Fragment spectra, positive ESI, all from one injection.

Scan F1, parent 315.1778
(55.054;614) C4H7+
(60.056;952)
(69.070;1382) C5H9+
(70.065;10000) C4H8N+
(81.070;682) C6H9+
(86.097;446) C5H12N+
(93.070;719) C7H9+
(95.060;522) C5H7N2+
(97.102;566) C7H13+
(112.087;1823) C5H10N3+
(113.071;574) C5H9N2O+
(115.087;1947) C5H11N2O+
(116.071;3425) C5H10NO2+ (loss of C7H13N5O2)
(121.101;1593)
(139.112;1115)
(141.065;496)
(175.118;1837)
(200.114;1318) C7H14N5O2+ (loss of C5H9NO2)
(203.128;2891)
(213.123;806)
(218.124;1119) C7H16N5O3+ (loss of C5H7NO)
(238.119;481) C11H16N3O3+ (loss of CH7N3O)
(239.103;1730)
(255.144;660) C11H19N4O3+ (loss of CH4N2O)
(259.190;1268) C10H23N6O2+ (loss of C2O2)
(272.171;4485) C11H22N5O3+ (loss of HNCO)
(298.151;2012) C12H20N5O4+ (loss of NH3)
(315.177;7178) precursor
ID: Ion C12H23N6O4+, likely [M+H]+ of C12H22N6O4; structure open. Class: Polypeptides. RT = 1.1 min

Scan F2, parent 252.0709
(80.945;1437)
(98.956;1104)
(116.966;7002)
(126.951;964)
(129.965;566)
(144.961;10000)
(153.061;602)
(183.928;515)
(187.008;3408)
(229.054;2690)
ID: Unassigned. RT = 1.6 min

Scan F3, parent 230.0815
(70.065;2211)
(86.096;760)
(107.049;8486) C7H7O+ (loss of C6H5NO2)
(124.039;10000) C6H6NO2+ (loss of C7H6O)
(230.081;595) precursor
ID: Ion C13H12NO3+, likely [M+H]+ of C13H11NO3; structure open. RT = 2.8 min.
Structure candidates for C13H11NO3 [M+H]+, most likely first: (2-hydroxyphenyl)methyl pyridine-3-carboxylate, O=C(OCc1ccccc1O)c1cccnc1 17%; none of these 83%

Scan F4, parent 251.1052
(53.902;359)
(77.065;419)
(80.078;360)
(84.081;457) C5H10N+ (loss of C7H5NO4)
(86.097;1768)
(132.082;484) C9H10N+ (loss of C3H5NO4)
(133.077;1541) C8H9N2+ (loss of C4H6O4)
(143.149;444)
(147.094;506) C9H11N2+ (loss of C3H4O4)
(161.073;1121) C9H9N2O+ (loss of C3H6O3)
(163.088;1193) C9H11N2O+ (loss of C3H4O3)
(189.067;1976) C10H9N2O2+ (loss of C2H6O2)
(203.083;599) C11H11N2O2+ (loss of CH4O2)
(205.100;2201) C11H13N2O2+ (loss of CH2O2)
(207.078;5015) C10H11N2O3+ (loss of C2H4O)
(233.094;7334) C12H13N2O3+ (loss of H2O)
(251.105;10000) precursor
ID: The ion is C12H15N2O4+. RT = 3.3 min

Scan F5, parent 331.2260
(56.050;590) C3H6N+
(70.066;491) C4H8N+
(72.081;1078) C4H10N+
(84.082;10000) C5H10N+
(86.097;1022) C5H12N+
(88.022;923)
(130.033;614)
(130.088;4097) C6H12NO2+
(132.103;649) C6H14NO2+ (loss of C10H17NO3)
(189.126;486) C8H17N2O3+ (loss of C8H14O2)
(268.194;1307) C15H26NO3+ (loss of CH5NO2)
(331.226;5640) precursor
ID: Ion C16H31N2O5+, likely [M+H]+ of C16H30N2O5; structure open. Class: Carboxylic acids and derivatives. RT = 3.4 min.
Structure candidates for C16H30N2O5 [M+H]+, most likely first: NC(CCCCNC(=O)CCCCCCCCC(=O)O)C(=O)O (in silico) 12%; NCCCCC(NC(=O)CCCCCCCCC(=O)O)C(=O)O (in silico) 7%; none of these 81%

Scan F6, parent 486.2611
(70.066;10000) C4H8N+
(75.056;1251) C2H7N2O+
(84.045;820) C4H6NO+
(84.082;660) C5H10N+
(86.097;2052) C5H12N+
(90.056;591) C3H8NO2+
(109.860;617)
(143.119;2966) C7H15N2O+
(143.188;542)
(171.114;1023) C8H15N2O2+
(181.098;893) C9H13N2O2+
(187.110;9941) C8H15N2O3+
(209.094;764) C10H13N2O3+
(224.216;651) C13H26N3+
(235.820;662)
(421.158;683)
ID: Ion C21H36N5O8+, likely [M+H]+ of C21H35N5O8; structure open. RT = 3.5 min

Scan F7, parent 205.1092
(55.935;844)
(64.006;448)
(72.938;597)
(79.055;1853) C6H7+ (loss of C3H10O5)
(81.071;3291) C6H9+ (loss of C3H8O5)
(95.086;5303) C7H11+ (loss of C2H6O5)
(105.071;1185) C8H9+ (loss of CH8O5)
(109.065;626) C7H9O+ (loss of C2H8O4)
(110.069;1385)
(123.081;10000) C8H11O+ (loss of CH6O4)
(128.952;1157)
(141.092;2107) C8H13O2+ (loss of CH2O2 + H2O)
(149.025;1671)
(151.076;2522) C9H11O2+ (loss of 3 H2O)
(163.942;765)
(169.087;1929) C9H13O3+ (loss of 2 H2O)
(170.091;1263)
(187.098;3225) C9H15O4+ (loss of H2O)
(188.072;831)
ID: Ion C9H17O5+, likely [M+H]+ of C9H16O5; structure open. RT = 3.5 min.
Structure candidates for C9H16O5 [M+H]+, most likely first: 4-hydroxynonanedioic acid, O=C(O)CCCCC(O)CCC(=O)O 15%; 3-hydroxynonanedioic acid, O=C(O)CCCCCC(O)CC(=O)O (in silico) 8%; 2-hydroxynonanedioic acid, O=C(O)CCCCCCC(O)C(=O)O 7%; none of these 70%

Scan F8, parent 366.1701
(72.081;1840) C4H10N+
(84.045;3149) C4H6NO+
(84.081;845) C5H10N+
(86.097;5542) C5H12N+
(102.056;4512) C4H8NO2+
(110.061;518) C6H8NO+
(110.072;503) C5H8N3+
(120.082;10000) C8H10N+
(123.045;915)
(133.066;500) C9H9O+
(136.077;864) C8H10NO+
(149.061;542) C9H9O2+
(155.083;1688) C7H11N2O2+
(157.135;1042) C8H17N2O+
(165.056;417)
(166.088;3955) C9H12NO2+
(173.093;3503) C7H13N2O3+ (loss of C10H11NO3)
(182.083;971)
(185.130;1097)
(201.089;3911) C8H13N2O4+ (loss of C9H11NO2)
(219.152;1085)
(247.146;703)
(277.122;550)
ID: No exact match. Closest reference: Glu-Val-Phe, CC(C)C(NC(=O)C(N)CCC(=O)O)C(=O)NC(Cc1ccccc1)C(=O)O ([M+H]+ 394.1973), shifted by -28.0313 (-C2H4). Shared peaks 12, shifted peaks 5. Formula C17H23N3O6, [M+H]+. The scaffold is a hypothesis. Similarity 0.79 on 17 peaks. RT = 3.6 min

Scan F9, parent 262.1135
(67.055;2966) C5H7+ (loss of C6H13NO4S)
(69.071;1176) C5H9+ (loss of C6H11NO4S)
(70.029;765) C3H4NO+ (loss of C8H16O3S)
(81.071;1315) C6H9+ (loss of C5H11NO4S)
(88.040;489) C3H6NO2+ (loss of C8H14O2S)
(95.086;638) C7H11+ (loss of C4H9NO4S)
(107.086;455) C8H11+ (loss of C3H9NO4S)
(109.102;10000) C8H13+ (loss of C3H7NO4S)
(123.118;468) C9H15+ (loss of C2H5NO4S)
(126.023;1936) C2H8NO3S+ (loss of C9H12O)
(166.124;436) C10H16NO+ (loss of CH4O3S)
(178.055;543) C6H12NO3S+ (loss of C5H8O)
(182.156;482) C11H20NO+ (loss of SO3)
(184.135;2412) C10H18NO2+ (loss of CH2O2S)
(206.050;1449) C7H12NO4S+ (loss of C4H8)
(226.146;487)
(262.113;2389) precursor
ID: The ion is C11H20NO4S+. RT = 3.6 min

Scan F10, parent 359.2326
(55.055;654) C4H7+
(56.050;709) C3H6N+
(70.066;950) C4H8N+
(72.081;7754) C4H10N+
(83.061;6587) C4H7N2+
(84.045;5220) C4H6NO+
(84.082;606) C5H10N+
(86.097;10000) C5H12N+
(101.072;1187) C4H9N2O+
(111.056;552) C5H7N2O+
(118.088;727) C5H12NO2+
(121.831;413)
(129.067;709) C5H9N2O2+
(132.103;7090) C6H14NO2+
(138.093;2198) C8H12NO+
(155.119;1107) C8H15N2O+
(182.131;6782) C9H16N3O+ (loss of C7H15NO4)
(183.114;5537) C9H15N2O2+ (loss of C7H16N2O3)
(200.141;2837) C9H18N3O2+ (loss of C7H13NO3)
(210.126;2103) C10H16N3O2+ (loss of C6H15NO3)
(211.110;673) C10H15N2O3+ (loss of C6H16N2O2)
(228.137;2313) C10H18N3O3+ (loss of C6H13NO2)
(242.152;612) C11H20N3O3+ (loss of C5H11NO2)
(341.220;4663) C16H29N4O4+ (loss of H2O)
(359.232;515) precursor
ID: Ion C16H31N4O5+, likely [M+H]+ of C16H30N4O5; structure open. RT = 3.7 min.
Structure candidates for C16H30N4O5 [M+H]+, most likely first: Gln-Val-Leu, CC(C)CC(NC(=O)C(NC(=O)C(N)CCC(N)=O)C(C)C)C(=O)O 16%; none of these 84%

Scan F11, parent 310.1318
(81.071;684) C6H9+
(91.055;410) C7H7+
(97.066;504) C6H9O+
(121.029;703) C7H5O2+ (loss of C8H15NO4)
(145.066;1766) C10H9O+ (loss of C5H11NO5)
(161.061;734) C10H9O2+ (loss of C5H11NO4)
(173.061;3313) C11H9O2+ (loss of C4H11NO4)
(187.077;849) C12H11O2+ (loss of C3H9NO4)
(195.139;710) C12H19O2+ (loss of C3HNO4)
(211.135;484) C12H19O3+ (loss of C3HNO3)
(215.072;3682) C13H11O3+ (loss of C2H9NO3)
(229.088;2637) C14H13O3+ (loss of CH7NO3)
(233.083;10000) C13H13O4+ (loss of C2H7NO2)
(233.106;498)
(238.088;436) C15H12NO2+ (loss of H8O4)
(257.083;6748) C15H13O4+ (loss of 2 H2O + NH3)
(274.093;635)
(275.094;9878) C15H15O5+ (loss of H2O + NH3)
(293.104;2559) C15H17O6+ (loss of NH3)
(310.135;464)
ID: Ion C15H20NO6+, likely [M+NH4]+ of C15H16O6; structure open. RT = 3.9 min

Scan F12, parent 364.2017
(60.056;598)
(70.066;3594) C4H8N+
(72.081;666) C4H10N+
(81.071;440) C6H9+
(85.077;620) C4H9N2+
(86.097;559) C5H12N+
(112.051;1299) C4H6N3O+
(116.072;456) C5H10NO2+
(120.082;406) C8H10N+
(157.099;696) C7H13N2O2+
(162.093;10000) C10H12NO+
(205.103;930)
(267.147;1611) C12H19N4O3+ (loss of C5H7NO)
(364.200;6030) precursor
ID: Ion C17H26N5O4+, likely [M+H]+ of C17H25N5O4; structure open. Class: Carboxylic acids and derivatives. RT = 3.9 min

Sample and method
Sample origin: Mus musculus
Mass spectrometer: Q Exactive
Project: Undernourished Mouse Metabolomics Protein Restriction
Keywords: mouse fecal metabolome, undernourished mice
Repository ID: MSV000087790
